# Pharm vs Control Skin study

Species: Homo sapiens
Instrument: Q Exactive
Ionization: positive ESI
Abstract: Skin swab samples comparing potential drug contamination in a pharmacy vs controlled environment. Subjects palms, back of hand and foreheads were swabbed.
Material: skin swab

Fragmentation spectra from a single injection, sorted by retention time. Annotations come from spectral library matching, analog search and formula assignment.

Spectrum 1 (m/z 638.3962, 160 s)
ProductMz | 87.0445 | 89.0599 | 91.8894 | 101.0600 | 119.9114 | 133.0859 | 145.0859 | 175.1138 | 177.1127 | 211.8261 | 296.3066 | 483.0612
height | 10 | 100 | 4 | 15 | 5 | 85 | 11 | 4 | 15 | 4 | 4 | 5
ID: Ion C27H60NO15+, likely [M+NH4]+ of C27H56O15; structure open. Class: Glycerolipids.
Annotated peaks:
  177.1127 C8H17O4+
  145.0859 C7H13O3+
  133.0859 C6H13O3+
  101.0600 C5H9O2+
  89.0599 C4H9O2+
  87.0445 C4H7O2+
Structure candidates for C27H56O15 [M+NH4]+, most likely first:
  OCCOCCOCCOCCOCCOCCOCCOCCOCCOCCOCCOCOCCOCCO 0.11
  OCCOCCOCCOCCOCCOCCOCC(O)COCCOCCOCCOCCOCCOCCO (in silico) 0.10
  something else 0.79

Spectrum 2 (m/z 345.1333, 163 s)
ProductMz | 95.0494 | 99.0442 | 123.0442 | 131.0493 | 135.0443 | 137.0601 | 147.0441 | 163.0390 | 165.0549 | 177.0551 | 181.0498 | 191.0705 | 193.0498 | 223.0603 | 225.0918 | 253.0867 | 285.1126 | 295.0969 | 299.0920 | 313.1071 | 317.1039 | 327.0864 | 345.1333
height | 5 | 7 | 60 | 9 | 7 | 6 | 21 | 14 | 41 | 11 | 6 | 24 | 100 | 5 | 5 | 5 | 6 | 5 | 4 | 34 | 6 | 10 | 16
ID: Composition C19H21O6+; not identified further.
Annotated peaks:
  345.1333 C19H21O6+ precursor
  313.1071 C18H17O5+ (loss of CH4O)
  299.0920 C17H15O5+ (loss of C2H6O)
  295.0969 C18H15O4+ (loss of CH6O2)
  285.1126 C17H17O4+ (loss of C2H4O2)
  253.0867 C16H13O3+ (loss of C3H8O3)
  225.0918 C15H13O2+ (loss of C4H8O4)
  223.0603 C11H11O5+ (loss of C8H10O)
  193.0498 C10H9O4+ (loss of C9H12O2)
  191.0705 C11H11O3+ (loss of C8H10O3)
  181.0498 C9H9O4+ (loss of C10H12O2)
  177.0551 C10H9O3+ (loss of C9H12O3)
  165.0549 C9H9O3+ (loss of C10H12O3)
  163.0390 C9H7O3+ (loss of C10H14O3)
  147.0441 C9H7O2+ (loss of C10H14O4)
  137.0601 C8H9O2+
  135.0443 C8H7O2+
  131.0493 C9H7O+
  123.0442 C7H7O2+
  99.0442 C5H7O2+
  95.0494 C6H7O+

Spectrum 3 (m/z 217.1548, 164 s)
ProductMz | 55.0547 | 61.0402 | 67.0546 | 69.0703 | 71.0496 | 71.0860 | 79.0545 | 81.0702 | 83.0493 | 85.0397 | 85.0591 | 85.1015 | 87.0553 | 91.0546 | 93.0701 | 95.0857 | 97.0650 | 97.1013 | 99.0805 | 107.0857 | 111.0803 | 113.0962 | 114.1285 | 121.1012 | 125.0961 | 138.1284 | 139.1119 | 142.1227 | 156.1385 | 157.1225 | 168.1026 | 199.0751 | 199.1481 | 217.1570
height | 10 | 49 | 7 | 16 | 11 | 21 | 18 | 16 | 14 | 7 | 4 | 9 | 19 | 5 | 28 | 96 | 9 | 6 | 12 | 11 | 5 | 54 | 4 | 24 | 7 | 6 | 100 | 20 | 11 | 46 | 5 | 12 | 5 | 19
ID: Composition C10H21N2O3+; not identified further.
Annotated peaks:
  217.1570 C10H21N2O3+ precursor
  168.1026 C9H14NO2+ (loss of CH7NO)
  157.1225 C9H17O2+ (loss of CH4N2O)
  156.1385 C9H18NO+ (loss of CH3NO2)
  142.1227 C8H16NO+ (loss of C2H5NO2)
  139.1119 C9H15O+ (loss of CH6N2O2)
  138.1284 C9H16N+ (loss of CH5NO3)
  125.0961 C8H13O+ (loss of C2H8N2O2)
  121.1012 C9H13+ (loss of CH8N2O3)
  114.1285 C7H16N+ (loss of C3H5NO3)
  113.0962 C7H13O+ (loss of C3H8N2O2)
  111.0803 C7H11O+ (loss of C3H10N2O2)
  107.0857 C8H11+ (loss of C2H10N2O3)
  99.0805 C6H11O+ (loss of C4H10N2O2)
  97.1013 C7H13+ (loss of C3H8N2O3)
  97.0650 C6H9O+ (loss of C4H12N2O2)
  95.0857 C7H11+ (loss of C3H10N2O3)
  93.0701 C7H9+ (loss of C3H12N2O3)
  91.0546 C7H7+ (loss of C3H14N2O3)
  87.0553 C3H7N2O+ (loss of C7H14O2)
  85.1015 C6H13+ (loss of C4H8N2O3)
  85.0397 C3H5N2O+ (loss of C7H16O2)
  83.0493 C5H7O+ (loss of C5H14N2O2)
  81.0702 C6H9+ (loss of C4H12N2O3)
  79.0545 C6H7+ (loss of C4H14N2O3)
  71.0860 C5H11+ (loss of C5H10N2O3)
  71.0496 C4H7O+ (loss of C6H14N2O2)
  69.0703 C5H9+ (loss of C5H12N2O3)
  67.0546 C5H7+ (loss of C5H14N2O3)
  55.0547 C4H7+ (loss of C6H14N2O3)

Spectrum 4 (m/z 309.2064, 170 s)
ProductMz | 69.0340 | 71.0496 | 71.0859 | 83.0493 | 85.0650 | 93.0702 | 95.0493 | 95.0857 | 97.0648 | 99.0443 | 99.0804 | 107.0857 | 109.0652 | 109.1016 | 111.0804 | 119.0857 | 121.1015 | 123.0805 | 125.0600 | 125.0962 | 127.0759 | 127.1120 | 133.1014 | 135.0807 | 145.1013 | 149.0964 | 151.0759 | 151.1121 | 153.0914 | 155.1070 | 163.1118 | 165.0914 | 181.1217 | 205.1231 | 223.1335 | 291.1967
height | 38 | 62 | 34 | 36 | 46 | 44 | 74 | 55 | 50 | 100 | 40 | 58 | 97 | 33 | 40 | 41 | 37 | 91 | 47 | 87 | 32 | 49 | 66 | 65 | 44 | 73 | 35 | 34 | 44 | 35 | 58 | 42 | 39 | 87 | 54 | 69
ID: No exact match. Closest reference: FA 18:3;O2 ([M+H-H2O]+ 293.2111), shifted by +15.9949 (+O). Ion formula C18H29O4+. The scaffold is a hypothesis.
Annotated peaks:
  291.1967 C18H27O3+ (loss of H2O)
  223.1335 C13H19O3+ (loss of C5H10O)
  205.1231 C13H17O2+ (loss of C5H12O2)
  181.1217 C11H17O2+ (loss of C7H12O2)
  165.0914 C10H13O2+ (loss of C8H16O2)
  163.1118 C11H15O+ (loss of C7H14O3)
  153.0914 C9H13O2+ (loss of C9H16O2)
  151.1121 C10H15O+ (loss of C8H14O3)
  151.0759 C9H11O2+ (loss of C9H18O2)
  149.0964 C10H13O+ (loss of C8H16O3)
  145.1013 C11H13+ (loss of C7H16O4)
  135.0807 C9H11O+ (loss of C9H18O3)
  133.1014 C10H13+ (loss of C8H16O4)
  127.0759 C7H11O2+ (loss of C11H18O2)
  125.0962 C8H13O+ (loss of C10H16O3)
  125.0600 C7H9O2+ (loss of C11H20O2)
  123.0805 C8H11O+ (loss of C10H18O3)
  121.1015 C9H13+ (loss of C9H16O4)
  119.0857 C9H11+ (loss of C9H18O4)
  111.0804 C7H11O+ (loss of C11H18O3)
  109.1016 C8H13+
  109.0652 C7H9O+
  107.0857 C8H11+
  99.0804 C6H11O+
  99.0443 C5H7O2+
  97.0648 C6H9O+
  95.0857 C7H11+
  95.0493 C6H7O+
  93.0702 C7H9+
  85.0650 C5H9O+
  83.0493 C5H7O+
  71.0859 C5H11+
  71.0496 C4H7O+

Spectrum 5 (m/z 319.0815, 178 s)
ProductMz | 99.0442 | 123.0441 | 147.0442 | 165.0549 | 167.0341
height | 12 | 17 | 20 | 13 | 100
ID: Ion C16H15O7+, likely [M+H]+ of C16H14O7; structure open. Class: Flavonoids.
Annotated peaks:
  167.0341 C8H7O4+ (loss of C8H8O3)
  165.0549 C9H9O3+ (loss of C7H6O4)
  147.0442 C9H7O2+ (loss of C7H8O5)
  123.0441 C7H7O2+ (loss of C9H8O5)
  99.0442 C5H7O2+
Structure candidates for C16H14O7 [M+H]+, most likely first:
  O=Cc1c(O)cc(O)c2c1OC(c1ccc(O)c(O)c1)C(O)C2 0.09
  O=Cc1c(O)cc2c(c1O)CC(O)C(c1ccc(O)c(O)c1)O2 0.08
  something else 0.83

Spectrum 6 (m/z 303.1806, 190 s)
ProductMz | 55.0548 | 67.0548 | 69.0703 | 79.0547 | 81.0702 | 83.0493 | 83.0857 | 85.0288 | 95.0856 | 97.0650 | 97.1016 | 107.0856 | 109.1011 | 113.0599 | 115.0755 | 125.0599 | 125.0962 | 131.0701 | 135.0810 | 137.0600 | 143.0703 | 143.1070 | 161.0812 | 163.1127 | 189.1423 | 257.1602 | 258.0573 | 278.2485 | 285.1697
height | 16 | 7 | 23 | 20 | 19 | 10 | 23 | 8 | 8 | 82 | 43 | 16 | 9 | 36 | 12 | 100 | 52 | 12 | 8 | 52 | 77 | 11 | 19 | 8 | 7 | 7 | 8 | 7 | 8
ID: Composition C15H27O6+; not identified further.
Annotated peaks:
  285.1697 C15H25O5+ (loss of H2O)
  163.1127 C11H15O+ (loss of C4H12O5)
  161.0812 C7H13O4+ (loss of C8H14O2)
  143.1070 C8H15O2+ (loss of C7H12O4)
  143.0703 C7H11O3+ (loss of C8H16O3)
  137.0600 C8H9O2+ (loss of C7H18O4)
  135.0810 C9H11O+ (loss of C6H16O5)
  131.0701 C6H11O3+ (loss of C9H16O3)
  125.0962 C8H13O+ (loss of C7H14O5)
  125.0599 C7H9O2+ (loss of C8H18O4)
  115.0755 C6H11O2+ (loss of C9H16O4)
  113.0599 C6H9O2+ (loss of C9H18O4)
  109.1011 C8H13+ (loss of C7H14O6)
  107.0856 C8H11+ (loss of C7H16O6)
  97.1016 C7H13+
  97.0650 C6H9O+
  95.0856 C7H11+
  85.0288 C4H5O2+
  83.0857 C6H11+
  83.0493 C5H7O+
  81.0702 C6H9+
  79.0547 C6H7+
  69.0703 C5H9+
  67.0548 C5H7+
  55.0548 C4H7+

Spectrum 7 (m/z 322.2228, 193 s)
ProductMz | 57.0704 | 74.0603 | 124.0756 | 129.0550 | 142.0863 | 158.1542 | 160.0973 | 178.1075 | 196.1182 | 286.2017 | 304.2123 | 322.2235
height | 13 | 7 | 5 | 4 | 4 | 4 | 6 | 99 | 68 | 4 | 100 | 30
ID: Ion C15H32NO6+, likely [M+H]+ of C15H31NO6; structure open.
Annotated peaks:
  322.2235 C15H32NO6+ precursor
  304.2123 C15H30NO5+ (loss of H2O)
  286.2017 C15H28NO4+ (loss of 2 H2O)
  196.1182 C7H18NO5+ (loss of C8H14O)
  178.1075 C7H16NO4+ (loss of C8H16O2)
  160.0973 C7H14NO3+ (loss of C8H18O3)
  158.1542 C9H20NO+ (loss of C6H12O5)
  142.0863 C7H12NO2+ (loss of C8H20O4)
  129.0550 C6H9O3+ (loss of C9H23NO3)
  124.0756 C7H10NO+ (loss of C8H22O5)
  74.0603 C3H8NO+
  57.0704 C4H9+
Structure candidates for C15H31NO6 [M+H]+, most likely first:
  CCCCCCCC(=O)N(C)CC(O)C(O)C(O)C(O)CO 0.44
  something else 0.56

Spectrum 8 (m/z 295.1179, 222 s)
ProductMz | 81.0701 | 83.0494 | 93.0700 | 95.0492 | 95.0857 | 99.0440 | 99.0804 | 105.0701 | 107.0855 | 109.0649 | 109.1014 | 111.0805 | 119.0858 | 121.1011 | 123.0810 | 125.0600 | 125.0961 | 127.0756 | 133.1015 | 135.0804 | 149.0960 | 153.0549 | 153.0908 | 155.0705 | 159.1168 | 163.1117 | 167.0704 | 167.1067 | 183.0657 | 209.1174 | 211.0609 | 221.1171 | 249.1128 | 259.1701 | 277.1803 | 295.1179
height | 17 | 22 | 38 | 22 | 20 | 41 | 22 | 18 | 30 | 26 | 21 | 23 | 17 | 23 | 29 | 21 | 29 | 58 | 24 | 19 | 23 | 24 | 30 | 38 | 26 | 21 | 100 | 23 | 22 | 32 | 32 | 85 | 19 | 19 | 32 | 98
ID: Tentative composition C15H19O6+.
Annotated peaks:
  295.1179 C15H19O6+ precursor
  249.1128 C14H17O4+ (loss of CH2O2)
  221.1171 C13H17O3+ (loss of C2H2O3)
  211.0609 C10H11O5+ (loss of C5H8O)
  209.1174 C12H17O3+ (loss of C3H2O3)
  183.0657 C9H11O4+ (loss of C6H8O2)
  167.1067 C10H15O2+ (loss of C5H4O4)
  167.0704 C9H11O3+ (loss of C6H8O3)
  163.1117 C11H15O+ (loss of C4H4O5)
  159.1168 C12H15+ (loss of C3H4O6)
  155.0705 C8H11O3+ (loss of C7H8O3)
  153.0908 C9H13O2+ (loss of C6H6O4)
  153.0549 C8H9O3+ (loss of C7H10O3)
  149.0960 C10H13O+ (loss of C5H6O5)
  135.0804 C9H11O+ (loss of C6H8O5)
  133.1015 C10H13+ (loss of C5H6O6)
  127.0756 C7H11O2+ (loss of C8H8O4)
  125.0961 C8H13O+ (loss of C7H6O5)
  125.0600 C7H9O2+ (loss of C8H10O4)
  123.0810 C8H11O+ (loss of C7H8O5)
  121.1011 C9H13+ (loss of C6H6O6)
  119.0858 C9H11+ (loss of C6H8O6)
  111.0805 C7H11O+ (loss of C8H8O5)
  109.1014 C8H13+ (loss of C7H6O6)
  109.0649 C7H9O+ (loss of C8H10O5)
  107.0855 C8H11+ (loss of C7H8O6)
  105.0701 C8H9+ (loss of C7H10O6)
  99.0804 C6H11O+ (loss of C9H8O5)
  99.0440 C5H7O2+ (loss of C10H12O4)
  95.0857 C7H11+
  95.0492 C6H7O+
  93.0700 C7H9+
  83.0494 C5H7O+
  81.0701 C6H9+
Structure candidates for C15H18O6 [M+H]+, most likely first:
  Tutin, C=C(C)C1C2OC(=O)C1C1(O)C3OC3C3(CO3)C1(C)C2O 0.11
  Corianin, C=C(C)C1C2OC(=O)C1C1(O)C3OC3C3(O)COC2C31C 0.04
  something else 0.85

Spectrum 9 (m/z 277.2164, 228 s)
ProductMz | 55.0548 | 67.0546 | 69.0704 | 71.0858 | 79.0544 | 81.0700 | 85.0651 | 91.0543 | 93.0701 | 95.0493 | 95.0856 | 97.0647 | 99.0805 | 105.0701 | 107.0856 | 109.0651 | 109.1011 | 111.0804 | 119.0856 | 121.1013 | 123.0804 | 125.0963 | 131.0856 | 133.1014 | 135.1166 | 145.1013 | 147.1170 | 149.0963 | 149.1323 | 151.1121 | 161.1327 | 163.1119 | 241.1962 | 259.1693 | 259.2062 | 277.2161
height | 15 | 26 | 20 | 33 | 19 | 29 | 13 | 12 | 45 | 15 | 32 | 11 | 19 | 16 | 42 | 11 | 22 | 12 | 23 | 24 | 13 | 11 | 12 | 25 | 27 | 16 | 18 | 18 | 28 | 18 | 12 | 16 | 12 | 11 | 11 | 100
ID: Lipid FA 18:3;O (C18H30O3, [M+H-H2O]+), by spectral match. (fatty acid).
Annotated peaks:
  277.2161 C18H29O2+ precursor
  163.1119 C11H15O+ (loss of C7H14O)
  161.1327 C12H17+ (loss of C6H12O2)
  151.1121 C10H15O+ (loss of C8H14O)
  149.1323 C11H17+ (loss of C7H12O2)
  147.1170 C11H15+ (loss of C7H14O2)
  145.1013 C11H13+ (loss of C7H16O2)
  135.1166 C10H15+ (loss of C8H14O2)
  133.1014 C10H13+ (loss of C8H16O2)
  131.0856 C10H11+ (loss of C8H18O2)
  123.0804 C8H11O+ (loss of C10H18O)
  121.1013 C9H13+ (loss of C9H16O2)
  119.0856 C9H11+ (loss of C9H18O2)
  111.0804 C7H11O+ (loss of C11H18O)
  109.1011 C8H13+ (loss of C10H16O2)
  109.0651 C7H9O+ (loss of C11H20O)
  107.0856 C8H11+ (loss of C10H18O2)
  105.0701 C8H9+ (loss of C10H20O2)
  99.0805 C6H11O+ (loss of C12H18O)
  97.0647 C6H9O+ (loss of C12H20O)
  95.0856 C7H11+ (loss of C11H18O2)
  95.0493 C6H7O+ (loss of C12H22O)
  93.0701 C7H9+ (loss of C11H20O2)
  91.0543 C7H7+ (loss of C11H22O2)
  81.0700 C6H9+ (loss of C12H20O2)
  79.0544 C6H7+ (loss of C12H22O2)
  71.0858 C5H11+
  69.0704 C5H9+
  67.0546 C5H7+
  55.0548 C4H7+

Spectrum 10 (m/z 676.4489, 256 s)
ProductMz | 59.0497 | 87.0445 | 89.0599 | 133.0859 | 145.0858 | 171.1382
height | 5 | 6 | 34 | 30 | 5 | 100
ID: Ion C31H66NO14+, likely [M+NH4]+ of C31H62O14; structure open.
Annotated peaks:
  171.1382 C10H19O2+
  145.0858 C7H13O3+
  133.0859 C6H13O3+
  89.0599 C4H9O2+
  87.0445 C4H7O2+
  59.0497 C3H7O+
Structure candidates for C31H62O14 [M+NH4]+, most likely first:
  CCCCCCCC(=O)OCCOCCOCCOCCOCCOCCOCC(O)COCCOCCOCCOCCO (in silico) 0.11
  CCCCCCCC(=O)OCCOCCOCCOCCOCCOCCOCCOCCOCCOCCOCC(O)CO (in silico) 0.04
  CCCCCCCC(=O)OCCOCCOCCOCCOCCOCCOCCOCC(O)COCCOCCOCCO (in silico) 0.03
  something else 0.82

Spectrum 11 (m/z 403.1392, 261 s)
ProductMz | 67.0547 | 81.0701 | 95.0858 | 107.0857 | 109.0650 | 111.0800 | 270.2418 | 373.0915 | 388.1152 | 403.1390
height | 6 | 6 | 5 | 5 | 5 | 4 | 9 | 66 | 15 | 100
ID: Ion C21H23O8+, likely [M+H]+ of C21H22O8; structure open.
Annotated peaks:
  403.1390 C21H23O8+ precursor
  388.1152 C20H20O8+•
  373.0915 C19H17O8+ (loss of C2H6)
  111.0800 C7H11O+
  109.0650 C7H9O+
  107.0857 C8H11+
  95.0858 C7H11+
  81.0701 C6H9+
  67.0547 C5H7+
Structure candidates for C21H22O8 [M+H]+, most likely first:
  Nobiletin, COc1ccc(-c2cc(=O)c3c(OC)c(OC)c(OC)c(OC)c3o2)cc1OC 0.15
  COc1ccc(OC)c(-c2cc(=O)c3c(OC)c(OC)c(OC)c(OC)c3o2)c1 0.12
  something else 0.73

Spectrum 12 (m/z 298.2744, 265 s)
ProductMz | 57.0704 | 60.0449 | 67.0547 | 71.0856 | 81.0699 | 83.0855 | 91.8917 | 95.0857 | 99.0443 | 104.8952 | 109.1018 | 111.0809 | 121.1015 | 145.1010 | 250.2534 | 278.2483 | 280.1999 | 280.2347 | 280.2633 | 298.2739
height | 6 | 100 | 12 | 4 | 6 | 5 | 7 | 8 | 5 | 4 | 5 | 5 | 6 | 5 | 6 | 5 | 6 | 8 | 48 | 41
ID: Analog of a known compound (CCCCCCCCCCCCCCCC(=O)NCC(C)O); mass difference -16.0313, -CH4. Formula C18H35NO2, [M+H]+. Treat the relationship as a lead only.
Annotated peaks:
  298.2739 C18H36NO2+ precursor
  280.2633 C18H34NO+ (loss of H2O)
  109.1018 C8H13+ (loss of C10H23NO2)
  95.0857 C7H11+
  83.0855 C6H11+
  81.0699 C6H9+
  67.0547 C5H7+
  60.0449 C2H6NO+
